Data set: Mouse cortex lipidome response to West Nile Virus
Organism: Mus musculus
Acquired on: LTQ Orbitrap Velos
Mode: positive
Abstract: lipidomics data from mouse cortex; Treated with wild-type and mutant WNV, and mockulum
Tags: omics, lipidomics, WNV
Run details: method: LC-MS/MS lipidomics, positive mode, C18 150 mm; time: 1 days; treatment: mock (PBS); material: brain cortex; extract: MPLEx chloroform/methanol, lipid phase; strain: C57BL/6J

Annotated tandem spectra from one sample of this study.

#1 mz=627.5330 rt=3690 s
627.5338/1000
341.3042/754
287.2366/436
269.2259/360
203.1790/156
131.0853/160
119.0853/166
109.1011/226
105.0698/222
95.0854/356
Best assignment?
Likely formula C41H72O5 ([M+H-H2O]+, ion C41H71O4+). Estimated probability 0.93.
Annotated peaks: 627.5338: C41H71O4+ precursor; 341.3042: C21H41O3+; 287.2366: C20H31O+; 269.2259: C20H29+; 203.1790: C15H23+; 131.0853: C10H11+; 119.0853: C9H11+; 109.1011: C8H13+; 105.0698: C8H9+; 95.0854: C7H11+

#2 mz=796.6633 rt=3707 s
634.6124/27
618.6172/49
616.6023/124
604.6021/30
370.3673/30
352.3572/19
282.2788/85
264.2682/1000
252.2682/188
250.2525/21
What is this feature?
Lipid: HexCer 18:1;O2/23:1 (C47H89NO8, [M+H]+).
Annotated peaks: 618.6172: C41H80NO2+; 616.6023: C41H78NO2+; 282.2788: C18H36NO+; 264.2682: C18H34N+; 252.2682: C17H34N+

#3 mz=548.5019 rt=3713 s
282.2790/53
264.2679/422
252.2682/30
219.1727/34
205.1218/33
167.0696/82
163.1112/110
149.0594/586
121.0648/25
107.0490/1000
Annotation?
Head-group and chain ions give ceramide: Cer 18:1;O2/17:2, C35H65NO3, [M+H]+.
Annotated peaks: 282.2790: C18H36NO+; 264.2679: C18H34N+; 167.0696: C9H11O3+; 163.1112: C11H15O+; 149.0594: C9H9O2+; 107.0490: C7H7O+

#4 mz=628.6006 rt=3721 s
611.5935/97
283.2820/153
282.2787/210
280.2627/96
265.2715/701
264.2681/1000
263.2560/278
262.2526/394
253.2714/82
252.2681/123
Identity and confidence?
[M+H-H2O]+ of Cer 42:3;O2, C42H79NO3 (rule-based lipid annotation).
Annotated peaks: 282.2787: C18H36NO+; 280.2627: C18H34NO+; 264.2681: C18H34N+; 262.2526: C18H32N+; 252.2681: C17H34N+

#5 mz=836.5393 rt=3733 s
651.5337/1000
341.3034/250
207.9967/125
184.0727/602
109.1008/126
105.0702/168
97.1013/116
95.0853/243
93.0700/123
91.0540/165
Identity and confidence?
Fragments are those of a phosphatidylserine. Mass fits PS 40:6, C46H78NO10P, as [M+H]+.
Annotated peaks: 341.3034: C21H41O3+; 109.1008: C8H13+; 105.0702: C8H9+; 97.1013: C7H13+; 95.0853: C7H11+; 93.0700: C7H9+; 91.0540: C7H7+

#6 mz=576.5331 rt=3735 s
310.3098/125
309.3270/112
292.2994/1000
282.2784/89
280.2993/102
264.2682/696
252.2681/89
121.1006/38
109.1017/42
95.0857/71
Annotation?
[M+H]+ of Cer 37:3;O2, C37H69NO3 (rule-based lipid annotation). Sum composition; the individual chains are not resolved.
Annotated peaks: 310.3098: C20H40NO+; 292.2994: C20H38N+; 282.2784: C18H36NO+; 280.2993: C19H38N+; 264.2682: C18H34N+; 252.2681: C17H34N+; 109.1017: C8H13+; 95.0857: C7H11+

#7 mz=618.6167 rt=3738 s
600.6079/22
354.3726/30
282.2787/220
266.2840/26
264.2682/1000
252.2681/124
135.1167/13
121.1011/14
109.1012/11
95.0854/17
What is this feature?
Level 3: Cer 18:1;O2/23:0 | C41H81NO3 | [M+H-H2O]+.
Annotated peaks: 282.2787: C18H36NO+; 264.2682: C18H34N+; 252.2681: C17H34N+

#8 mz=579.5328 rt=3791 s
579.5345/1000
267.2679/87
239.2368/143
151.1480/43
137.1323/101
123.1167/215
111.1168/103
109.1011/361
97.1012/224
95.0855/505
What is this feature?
The ion is C37H71O4+. Likely class: Glycerolipids. Estimated probability 1.00.
Annotated peaks: 579.5345: C37H71O4+ precursor; 267.2679: C18H35O+; 239.2368: C16H31O+; 151.1480: C11H19+; 137.1323: C10H17+; 123.1167: C9H15+; 111.1168: C8H15+; 109.1011: C8H13+; 97.1012: C7H13+; 95.0855: C7H11+

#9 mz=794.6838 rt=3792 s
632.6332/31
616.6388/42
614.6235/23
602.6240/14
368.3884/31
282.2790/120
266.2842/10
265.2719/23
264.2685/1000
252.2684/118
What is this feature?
Likely formula C48H93NO8 ([M+H-H2O]+, ion C48H92NO7+). Likely class: Sphingolipids. Estimated probability 0.99.
Annotated peaks: 616.6388: C42H82NO+; 282.2790: C18H36NO+; 264.2685: C18H34N+; 252.2684: C17H34N+

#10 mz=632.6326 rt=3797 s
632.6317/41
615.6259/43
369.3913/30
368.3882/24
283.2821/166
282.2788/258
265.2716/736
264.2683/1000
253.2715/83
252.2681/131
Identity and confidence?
ceramide; Cer 18:1;O2/24:0; C42H83NO3; [M+H-H2O]+.
Annotated peaks: 632.6317: C42H82NO2+ precursor; 282.2788: C18H36NO+; 264.2683: C18H34N+; 252.2681: C17H34N+

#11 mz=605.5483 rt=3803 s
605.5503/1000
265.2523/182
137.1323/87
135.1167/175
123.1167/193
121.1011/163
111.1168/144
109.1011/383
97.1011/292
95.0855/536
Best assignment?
Likely formula C39H74O5 ([M+H-H2O]+, ion C39H73O4+). Likely class: Glycerolipids. Estimated probability 0.95.
Annotated peaks: 605.5503: C39H73O4+ precursor; 265.2523: C18H33O+; 137.1323: C10H17+; 135.1167: C10H15+; 123.1167: C9H15+; 121.1011: C9H13+; 111.1168: C8H15+; 109.1011: C8H13+; 97.1011: C7H13+; 95.0855: C7H11+

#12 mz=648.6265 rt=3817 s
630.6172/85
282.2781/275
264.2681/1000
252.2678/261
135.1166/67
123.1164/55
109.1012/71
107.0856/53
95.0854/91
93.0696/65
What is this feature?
ceramide; Cer 18:1;O2/24:1; C42H81NO3; [M+H]+. Double-bond positions are not determined.
Annotated peaks: 630.6172: C42H80NO2+ loss of H2O; 282.2781: C18H36NO+; 264.2681: C18H34N+; 252.2678: C17H34N+; 135.1166: C10H15+; 123.1164: C9H15+; 109.1012: C8H13+; 107.0856: C8H11+; 95.0854: C7H11+; 93.0696: C7H9+

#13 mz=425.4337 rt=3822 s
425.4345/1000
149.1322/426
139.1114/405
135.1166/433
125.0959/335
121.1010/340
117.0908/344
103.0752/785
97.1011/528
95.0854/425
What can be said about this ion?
The ion is C28H57O2+. Estimated probability 0.98.
Annotated peaks: 425.4345: C28H57O2+ precursor; 149.1322: C11H17+; 139.1114: C9H15O+; 135.1166: C10H15+; 125.0959: C8H13O+; 121.1010: C9H13+; 117.0908: C6H13O2+; 103.0752: C5H11O2+; 97.1011: C7H13+; 95.0854: C7H11+

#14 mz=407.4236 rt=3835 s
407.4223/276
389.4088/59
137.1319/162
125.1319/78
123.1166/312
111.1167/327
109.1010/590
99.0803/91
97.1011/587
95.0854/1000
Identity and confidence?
Likely formula C28H54O ([M+H]+, ion C28H55O+). Estimated probability 0.86.
Annotated peaks: 407.4223: C28H55O+ precursor; 137.1319: C10H17+; 125.1319: C9H17+; 123.1166: C9H15+; 111.1167: C8H15+; 109.1010: C8H13+; 99.0803: C6H11O+; 97.1011: C7H13+; 95.0854: C7H11+

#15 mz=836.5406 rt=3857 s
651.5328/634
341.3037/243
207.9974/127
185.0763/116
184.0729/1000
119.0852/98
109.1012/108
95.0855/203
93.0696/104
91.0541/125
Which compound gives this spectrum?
Fragments are those of a phosphatidylserine. Mass fits PS 40:6, C46H78NO10P, as [M+H]+.
Annotated peaks: 341.3037: C21H41O3+; 119.0852: C9H11+; 109.1012: C8H13+; 95.0855: C7H11+; 93.0696: C7H9+; 91.0541: C7H7+

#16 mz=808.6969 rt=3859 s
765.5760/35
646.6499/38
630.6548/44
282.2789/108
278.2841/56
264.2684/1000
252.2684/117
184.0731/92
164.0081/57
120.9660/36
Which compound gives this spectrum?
Likely formula C49H95NO8 ([M+H-H2O]+, ion C49H94NO7+). Estimated probability 0.97.
Annotated peaks: 630.6548: C43H84NO+; 282.2789: C18H36NO+; 278.2841: C19H36N+; 264.2684: C18H34N+; 252.2684: C17H34N+

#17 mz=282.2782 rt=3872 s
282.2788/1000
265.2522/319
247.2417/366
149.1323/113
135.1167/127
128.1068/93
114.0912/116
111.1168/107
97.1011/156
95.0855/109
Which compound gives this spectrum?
The ion is C18H36NO+. Estimated probability 1.00.
Annotated peaks: 282.2788: C18H36NO+ precursor; 265.2522: C18H33O+ loss of NH3; 247.2417: C18H31+ loss of H2O + NH3; 149.1323: C11H17+; 135.1167: C10H15+; 128.1068: C7H14NO+; 114.0912: C6H12NO+; 111.1168: C8H15+; 97.1011: C7H13+; 95.0855: C7H11+

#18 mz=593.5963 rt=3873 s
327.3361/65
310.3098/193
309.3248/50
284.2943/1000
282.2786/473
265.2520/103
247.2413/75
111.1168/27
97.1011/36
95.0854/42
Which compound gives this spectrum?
Likely formula C38H76N2O2 ([M+H]+, ion C38H77N2O2+). Likely class: Fatty Acyls. Estimated probability 0.99.
Chance of each structure for C38H76N2O2 [M+H]+: N-[1-(octadecanoylamino)ethyl]octadecanamide, CCCCCCCCCCCCCCCCCC(=O)NC(C)NC(=O)CCCCCCCCCCCCCCCCC (38%); something else (62%)
Annotated peaks: 327.3361: C20H43N2O+; 310.3098: C20H40NO+; 309.3248: C20H41N2+; 284.2943: C18H38NO+; 282.2786: C18H36NO+; 265.2520: C18H33O+; 247.2413: C18H31+; 95.0854: C7H11+

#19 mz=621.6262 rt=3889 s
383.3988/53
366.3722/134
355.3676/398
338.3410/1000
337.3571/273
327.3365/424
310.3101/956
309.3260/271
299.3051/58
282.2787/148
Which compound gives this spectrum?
Likely formula C40H80N2O2 ([M+H]+, ion C40H81N2O2+). Estimated probability 0.99.
Chance of each structure for C40H80N2O2 [M+H]+: CCCCCCCCCCCCCCCCCCCC(=O)NCCNC(=O)CCCCCCCCCCCCCCCCC (in silico) (21%); something else (79%)
Annotated peaks: 383.3988: C24H51N2O+; 366.3722: C24H48NO+; 355.3676: C22H47N2O+; 338.3410: C22H44NO+; 337.3571: C22H45N2+; 327.3365: C20H43N2O+; 310.3101: C20H40NO+; 309.3260: C20H41N2+; 299.3051: C18H39N2O+; 282.2787: C18H36NO+

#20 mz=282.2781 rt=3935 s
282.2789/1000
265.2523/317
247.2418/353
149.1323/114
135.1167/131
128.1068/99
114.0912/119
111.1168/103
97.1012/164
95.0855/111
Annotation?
The ion is C18H36NO+. Likely class: Fatty Acyls. Estimated probability 1.00.
Annotated peaks: 282.2789: C18H36NO+ precursor; 265.2523: C18H33O+ loss of NH3; 247.2418: C18H31+ loss of H2O + NH3; 149.1323: C11H17+; 135.1167: C10H15+; 128.1068: C7H14NO+; 114.0912: C6H12NO+; 111.1168: C8H15+; 97.1012: C7H13+; 95.0855: C7H11+

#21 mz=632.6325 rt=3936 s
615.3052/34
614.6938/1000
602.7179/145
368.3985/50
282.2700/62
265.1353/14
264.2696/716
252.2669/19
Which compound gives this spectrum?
Fragments are those of a ceramide. Mass fits Cer 18:1;O2/24:0, C42H83NO3, as [M+H-H2O]+. Double-bond positions are not determined.

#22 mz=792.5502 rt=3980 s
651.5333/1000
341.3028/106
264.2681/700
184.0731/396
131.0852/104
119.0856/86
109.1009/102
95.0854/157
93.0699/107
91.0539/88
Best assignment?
The ion is C45H79NO8P+. Estimated probability 1.00.
Annotated peaks: 651.5333: C43H71O4+; 264.2681: C18H34N+; 184.0731: C5H15NO4P+; 131.0852: C10H11+; 119.0856: C9H11+; 109.1009: C8H13+; 95.0854: C7H11+; 93.0699: C7H9+; 91.0539: C7H7+

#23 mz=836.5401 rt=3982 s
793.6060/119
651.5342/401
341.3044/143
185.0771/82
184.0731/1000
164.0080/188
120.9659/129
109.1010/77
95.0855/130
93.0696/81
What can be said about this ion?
Level 3: PS 40:6 | C46H78NO10P | [M+H]+.
Annotated peaks: 341.3044: C21H41O3+; 109.1010: C8H13+; 95.0855: C7H11+; 93.0696: C7H9+

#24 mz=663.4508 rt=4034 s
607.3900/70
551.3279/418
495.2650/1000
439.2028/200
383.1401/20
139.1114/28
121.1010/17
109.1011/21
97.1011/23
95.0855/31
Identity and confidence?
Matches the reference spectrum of Tris(2,4-di-tert-butylphenyl)phosphate. Formula C42H63O4P, ion [M+H]+, structure c1cc(OP(=O)(Oc2ccc(C(C)(C)C)cc2C(C)(C)C)Oc2ccc(C(C)(C)C)cc2C(C)(C)C)c(C(C)(C)C)cc1C(C)(C)C.
Annotated peaks: 607.3900: C38H56O4P+ loss of C4H8; 551.3279: C34H48O4P+; 495.2650: C30H40O4P+; 439.2028: C26H32O4P+; 383.1401: C22H24O4P+

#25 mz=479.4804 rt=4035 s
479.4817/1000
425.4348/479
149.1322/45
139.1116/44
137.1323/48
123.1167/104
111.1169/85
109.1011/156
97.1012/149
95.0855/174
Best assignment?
Ion formula probably C32H63O2+. Estimated probability 0.58.
Annotated peaks: 479.4817: C32H63O2+ precursor; 425.4348: C28H57O2+ loss of C4H6; 149.1322: C11H17+; 139.1116: C9H15O+; 137.1323: C10H17+; 123.1167: C9H15+; 111.1169: C8H15+; 109.1011: C8H13+; 97.1012: C7H13+; 95.0855: C7H11+

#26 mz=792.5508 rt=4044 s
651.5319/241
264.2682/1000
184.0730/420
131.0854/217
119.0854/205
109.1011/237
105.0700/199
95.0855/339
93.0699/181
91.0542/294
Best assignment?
The ion is C45H79NO8P+. Likely class: Glycerophospholipids. Estimated probability 1.00.
Annotated peaks: 264.2682: C18H34N+; 184.0730: C5H15NO4P+; 131.0854: C10H11+; 119.0854: C9H11+; 109.1011: C8H13+; 105.0700: C8H9+; 95.0855: C7H11+; 93.0699: C7H9+; 91.0542: C7H7+

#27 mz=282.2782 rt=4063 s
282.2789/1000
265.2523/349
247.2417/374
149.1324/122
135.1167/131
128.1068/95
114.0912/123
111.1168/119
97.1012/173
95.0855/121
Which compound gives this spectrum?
The ion is C18H36NO+. Likely class: Fatty Acyls. Estimated probability 1.00.
Annotated peaks: 282.2789: C18H36NO+ precursor; 265.2523: C18H33O+ loss of NH3; 247.2417: C18H31+ loss of H2O + NH3; 149.1324: C11H17+; 135.1167: C10H15+; 128.1068: C7H14NO+; 114.0912: C6H12NO+; 111.1168: C8H15+; 97.1012: C7H13+; 95.0855: C7H11+

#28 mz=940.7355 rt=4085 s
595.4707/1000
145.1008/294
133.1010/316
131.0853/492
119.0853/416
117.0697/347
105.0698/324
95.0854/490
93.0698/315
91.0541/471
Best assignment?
[M+NH4]+ of TG 58:12, C61H94O6 (rule-based lipid annotation).
Annotated peaks: 595.4707: C39H63O4+; 145.1008: C11H13+; 133.1010: C10H13+; 131.0853: C10H11+; 119.0853: C9H11+; 117.0697: C9H9+; 105.0698: C8H9+; 95.0854: C7H11+; 93.0698: C7H9+; 91.0541: C7H7+

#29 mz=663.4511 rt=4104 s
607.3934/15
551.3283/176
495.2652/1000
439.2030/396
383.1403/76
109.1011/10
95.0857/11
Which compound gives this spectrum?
[M+H]+ of Tris(2,4-di-tert-butylphenyl)phosphate (C42H63O4P); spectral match. c1cc(C(C)(C)C)cc(C(C)(C)C)c1OP(=O)(Oc1ccc(C(C)(C)C)cc1C(C)(C)C)Oc1ccc(C(C)(C)C)cc1C(C)(C)C. (Organic acids and derivatives > Organic phosphoric acids and derivatives).
Annotated peaks: 551.3283: C34H48O4P+; 495.2652: C30H40O4P+; 439.2030: C26H32O4P+; 383.1403: C22H24O4P+

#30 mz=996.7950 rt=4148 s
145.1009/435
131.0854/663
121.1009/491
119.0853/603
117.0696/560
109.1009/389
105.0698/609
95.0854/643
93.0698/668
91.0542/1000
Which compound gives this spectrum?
Ion formula probably C65H106NO6+.
Annotated peaks: 145.1009: C11H13+; 131.0854: C10H11+; 121.1009: C9H13+; 119.0853: C9H11+; 117.0696: C9H9+; 109.1009: C8H13+; 105.0698: C8H9+; 95.0854: C7H11+; 93.0698: C7H9+; 91.0542: C7H7+
